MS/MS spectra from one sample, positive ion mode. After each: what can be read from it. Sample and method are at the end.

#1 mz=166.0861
strong (>30%): 120.0808 [C8H10N+ loss of CH2O2] 166.0856 [C9H12NO2+ precursor]
medium (5-30%): 103.0490 104.0532 105.0710 [C8H9+ loss of CH3NO2] 121.0819 121.1002 143.9994 149.0587 [C9H9O2+ loss of NH3] 162.0038
weak (<5%): 121.1430 131.0442
Interpretation: Likely formula C9H11NO2 ([M+H]+, ion C9H12NO2+). (p = 0.98). Eluted at 0.8 min.
Ranked candidates for C9H11NO2 [M+H]+: Phenylalanine, NC(Cc1ccccc1)C(=O)O: 35% | something else: 65%

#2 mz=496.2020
strong (>30%): 185.0796 [C9H13O4+]
medium (5-30%): 186.0806 194.0562 227.0940 299.1118 [C14H19O7+] 317.1271 318.1270 347.1323 [C15H23O9+]
weak (<5%): 99.0784 153.0516 163.0360 170.0604 232.0785 263.0920 281.1161 348.1349 349.1376 494.1754
Interpretation: Likely formula C20H30O13 ([M+NH4]+, ion C20H34NO13+). (p = 0.94). Eluted at 2.4 min.

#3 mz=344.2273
strong (>30%): 327.2025 [C14H31O8+ loss of NH3]
medium (5-30%): 133.0851 [C6H13O3+] 177.1129 [C8H17O4+] 328.2058 344.2275 [C14H34NO8+ precursor]
weak (<5%): 89.0614 221.1395 329.2051
Interpretation: Best structure, with high confidence: heptaethylene glycol, OCCOCCOCCOCCOCCOCCOCCO (C14H30O8, [M+NH4]+). Likely class: Organooxygen compounds. (p = 0.96). Eluted at 2.5 min.
Ranked candidates for C14H30O8 [M+NH4]+: heptaethylene glycol, OCCOCCOCCOCCOCCOCCOCCO: 96% | something else: 4%

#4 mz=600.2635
strong (>30%): 249.1132 [C14H17O4+] 267.1236 [C14H19O5+]
medium (5-30%): 250.1145
weak (<5%): 180.0945 187.0746 [C12H11O2+] 204.0788 205.0821 218.0934 219.1076 221.0831 233.1216 251.1447 267.0455 268.1234 325.1464 339.1282 352.0132 561.1523
Interpretation: Level 3: C28H38O13 | [M+NH4]+ | Lyoniresinol 9'-glucoside or isomer | COc1cc(C2c3c(cc(OC)c(O)c3OC)CC(CO)C2COC2OC(CO)C(O)C(O)C2O)cc(OC)c1O The isomer COc1cc(C2c3cc(OC)c(OC4OC(CO)C(O)C(O)C4O)c(OC)c3CC(CO)C2CO)cc(OC)c1O fits about as well. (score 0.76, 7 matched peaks). Eluted at 2.9 min.

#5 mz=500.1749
strong (>30%): 181.0524 [C12H7NO+•]
medium (5-30%): 131.0589 137.0628 182.0515 199.0615 [C12H9NO2+•] 210.1712 231.0605 237.0145 258.0651 272.1071 [C19H14NO+] 291.0426 298.1755 325.0847 343.1047 [C15H19O9+] 346.0961 [C10H20NO12+] 370.1964 483.2271
weak (<5%): 205.0422
Interpretation: The ion is C22H30NO12+. (p = 0.93). Eluted at 3.0 min.

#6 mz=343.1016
strong (>30%): 181.0484 [C9H9O4+]
medium (5-30%): 182.0520 199.0607 [C9H11O5+] 325.0895 [C15H17O8+ loss of H2O] 343.1019 [C15H19O9+ precursor]
weak (<5%): 97.0302 145.0491 155.0675 326.0936 341.1910
Interpretation: The ion is C15H19O9+. (p = 0.99). Eluted at 3.1 min.

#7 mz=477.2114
strong (>30%): 279.1394 [C19H19O2+] 297.1484 [C19H21O3+]
medium (5-30%): 99.0786 199.0722 211.0733 213.0924 [C14H13O2+] 223.0751 [C15H11O2+] 225.0902 [C15H13O2+] 237.0893 [C16H13O2+] 238.0953 247.1151 261.1288 [C19H17O+] 280.1426 298.1507 315.1593 [C19H23O4+]
weak (<5%): 171.0776 193.1207 251.1042
Interpretation: Likely formula C25H32O9 ([M+H]+, ion C25H33O9+). (p = 0.93). Eluted at 3.5 min.

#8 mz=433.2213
strong (>30%): 107.0499 [C7H7O+] 187.1119 [C13H15O+] 307.1695 [C21H23O2+] 308.1736 349.1789 [C23H25O3+ loss of CH8O4] 361.1837
medium (5-30%): 131.0508 133.0657 [C9H9O+] 149.0928 173.0961 [C12H13O+] 189.1271 [C13H17O+] 203.0683 209.0876 213.1285 [C15H17O+] 325.1800 [C21H25O3+] 350.1812 362.1848 379.1882 [C24H27O4+ loss of 3 H2O]
Interpretation: Likely formula C24H32O7 ([M+H]+, ion C24H33O7+). (p = 0.96). Eluted at 3.8 min.

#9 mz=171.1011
strong (>30%): 171.1015 [C9H15O3+ precursor]
medium (5-30%): 99.0443 [C5H7O2+ loss of C4H8O] 101.0239 [C4H5O3+ loss of C5H10] 107.0864 [C8H11+ loss of CH2O2 + H2O] 111.0459 125.0953 [C8H13O+ loss of CH2O2]
weak (<5%): 80.0594 81.0706 [C6H9+ loss of C3H6O3] 93.0698 [C7H9+ loss of C2H6O3] 94.0738 97.0683 109.1057 119.0381 129.0545 [C6H9O3+ loss of C3H6] 135.0830 147.9475 150.0158 153.0939
Interpretation: Likely formula C9H14O3 ([M+H]+, ion C9H15O3+). (p = 0.92). Eluted at 4.1 min.

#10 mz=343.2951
strong (>30%): 240.2316 [C15H30NO+]
medium (5-30%): 241.2366 343.2953 [C19H39N2O3+ precursor]
Interpretation: The ion is C19H39N2O3+. (p = 1.00). Eluted at 4.7 min.

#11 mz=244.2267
strong (>30%): 244.2264 [C14H30NO2+ precursor]
medium (5-30%): 227.2001 [C14H27O2+ loss of NH3]
weak (<5%): 95.0861 [C7H11+] 99.0771 162.1389 183.1732 [C12H23O+ loss of C2H7NO] 226.2189 228.2154 229.1782
Interpretation: The ion is C14H30NO2+. Likely class: Organonitrogen compounds. (p = 1.00). Eluted at 5.4 min.

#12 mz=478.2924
strong (>30%): 337.2762 478.2994
medium (5-30%): 130.1645 151.1519 173.0882 175.1153 194.1414 195.1149 [C8H20O3P+] 199.1260 227.0606 239.1401 [C10H24O4P+] 264.2414 291.1582 338.2693 [C20H36NO3+] 371.1711 381.2580 457.3760 460.2953
Interpretation: Level 3: LPE 18:2 | C23H44NO7P | [M+H]+. Eluted at 5.7 min.

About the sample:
Organism: Homo sapiens
Mass spectrometer: maXis
Preparation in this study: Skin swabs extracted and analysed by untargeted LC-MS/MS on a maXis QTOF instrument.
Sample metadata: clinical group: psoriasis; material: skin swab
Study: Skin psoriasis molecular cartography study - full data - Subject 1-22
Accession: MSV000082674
